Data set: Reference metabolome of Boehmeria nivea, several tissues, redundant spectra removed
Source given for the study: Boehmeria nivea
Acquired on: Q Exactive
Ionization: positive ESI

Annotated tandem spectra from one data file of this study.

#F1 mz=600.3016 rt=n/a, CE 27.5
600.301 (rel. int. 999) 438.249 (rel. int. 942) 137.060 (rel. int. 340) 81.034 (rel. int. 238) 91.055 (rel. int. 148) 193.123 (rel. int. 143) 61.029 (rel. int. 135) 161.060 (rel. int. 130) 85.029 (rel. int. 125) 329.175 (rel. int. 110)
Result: Tentative composition C29H46NO12+.
Peaks:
- 600.301 C29H46NO12+ precursor
- 438.249 C23H36NO7+ (C6H10O5 lost)
- 193.123 C12H17O2+
- 161.060 C10H9O2+
- 137.060 C8H9O2+
- 91.055 C7H7+
- 85.029 C4H5O2+
- 81.034 C5H5O+
- 61.029 C2H5O2+

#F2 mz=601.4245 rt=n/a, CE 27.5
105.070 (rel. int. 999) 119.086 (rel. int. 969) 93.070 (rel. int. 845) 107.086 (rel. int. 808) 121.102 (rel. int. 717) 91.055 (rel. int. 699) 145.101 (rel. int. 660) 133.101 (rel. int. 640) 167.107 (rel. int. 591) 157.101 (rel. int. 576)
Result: Ion formula C40H57O4+; adduct and structure open. Class: Prenol lipids.
Peaks:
- 167.107 C10H15O2+
- 157.101 C12H13+
- 145.101 C11H13+
- 133.101 C10H13+
- 121.102 C9H13+
- 119.086 C9H11+
- 107.086 C8H11+
- 105.070 C8H9+
- 93.070 C7H9+
- 91.055 C7H7+

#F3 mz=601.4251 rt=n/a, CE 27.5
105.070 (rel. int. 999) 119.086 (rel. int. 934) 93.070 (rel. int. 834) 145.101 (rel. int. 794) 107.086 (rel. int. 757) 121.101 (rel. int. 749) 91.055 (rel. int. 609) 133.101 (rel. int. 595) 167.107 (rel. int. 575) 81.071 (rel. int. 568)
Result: Ion formula C40H57O4+; adduct and structure open. Class: Prenol lipids.
Peaks:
- 167.107 C10H15O2+
- 145.101 C11H13+
- 133.101 C10H13+
- 121.101 C9H13+
- 119.086 C9H11+
- 107.086 C8H11+
- 105.070 C8H9+
- 93.070 C7H9+
- 91.055 C7H7+
- 81.071 C6H9+

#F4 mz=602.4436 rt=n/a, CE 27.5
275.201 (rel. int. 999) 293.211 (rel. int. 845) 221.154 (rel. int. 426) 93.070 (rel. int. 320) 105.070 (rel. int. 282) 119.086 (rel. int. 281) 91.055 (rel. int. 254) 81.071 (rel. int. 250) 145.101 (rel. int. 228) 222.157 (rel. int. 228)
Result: Ion formula C36H60NO6+; adduct and structure open.
Peaks:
- 293.211 C18H29O3+
- 275.201 C18H27O2+
- 221.154 C14H21O2+
- 145.101 C11H13+
- 119.086 C9H11+
- 105.070 C8H9+
- 93.070 C7H9+
- 91.055 C7H7+
- 81.071 C6H9+

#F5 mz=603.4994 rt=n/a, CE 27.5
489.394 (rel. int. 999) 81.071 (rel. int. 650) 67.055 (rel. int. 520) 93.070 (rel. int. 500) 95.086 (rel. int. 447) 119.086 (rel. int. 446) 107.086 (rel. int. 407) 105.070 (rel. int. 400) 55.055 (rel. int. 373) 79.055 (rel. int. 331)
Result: Ion formula C38H67O5+; adduct and structure open.
Peaks:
- 489.394 C31H53O4+ (C7H14O lost)
- 119.086 C9H11+
- 107.086 C8H11+
- 105.070 C8H9+
- 95.086 C7H11+
- 93.070 C7H9+
- 81.071 C6H9+
- 79.055 C6H7+
- 67.055 C5H7+
- 55.055 C4H7+
